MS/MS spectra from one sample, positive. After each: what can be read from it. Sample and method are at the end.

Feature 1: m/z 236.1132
56.0501/22, 57.0341/10 <C3H5O+ loss of C6H13NO5>, 90.9768/5, 102.0552/92, 103.0586/13, 132.0661/29, 133.0693/5, 154.9421/5, 159.0655/100 <C7H11O4+ loss of C2H7NO2>, 160.0607/31 <C6H10NO4+ loss of C3H8O2>, 160.0686/8, 161.0639/9, 172.9433/14, 172.9528/14, 189.0877/17, 190.0912/5, 190.9540/18, 190.9635/6, 195.9596/10, 195.9691/5, 213.9701/9, 217.0824/11
Call: Composition C9H18NO6+; not identified further. (p = 1.00). It comes off at 41 s.

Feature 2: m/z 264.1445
60.0813/13 <C3H10N+>, 75.0267/17, 85.0286/100 <C4H5O2+ loss of C7H17NO4>, 88.0395/16 <C3H6NO2+ loss of C8H16O4>, 98.9756/39, 103.0214/10, 116.9863/20, 122.0717/91, 134.0454/22 <C4H8NO4+ loss of C7H14O2>, 134.9972/9, 135.0034/34, 142.0504/9 <C6H8NO3+ loss of C5H14O3>, 144.0482/24, 144.9814/21, 158.9968/48, 162.9917/33, 164.9209/16, 172.9528/11, 177.0076/36, 205.0026/12, 205.0536/8, 218.0663/46
Call: [M+H]+ of CAR 4:0;O2, C11H21NO6 (rule-based lipid annotation). The places of the oxygens and of any double bond are not determined. It comes off at 42 s.

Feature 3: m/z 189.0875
56.0500/16 <C3H6N+ loss of C4H7NO4>, 58.0656/10 <C3H8N+ loss of C4H5NO4>, 70.0655/4 <C4H8N+ loss of C3H5NO4>, 76.0396/4, 84.9599/4, 88.9527/7, 102.0552/100 <C4H8NO2+ loss of C3H5NO2>, 103.0585/4, 114.0554/3, 130.0742/3, 130.0868/4, 143.0820/7 <C6H11N2O2+ loss of CH2O2>, 149.9408/5, 189.0876/17 <C7H13N2O4+ (precursor)>
Call: Composition C7H13N2O4+; not identified further. May be an in-source fragment. (p = 1.00). It comes off at 46 s.

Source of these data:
Source: Mus musculus
Instrument: Q Exactive
Preparation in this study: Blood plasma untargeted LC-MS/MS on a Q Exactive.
Time: 10 weeks
Material: blood plasma
Project: 2017 Mouse intermittent hypoxia (IH) - Blood plasma
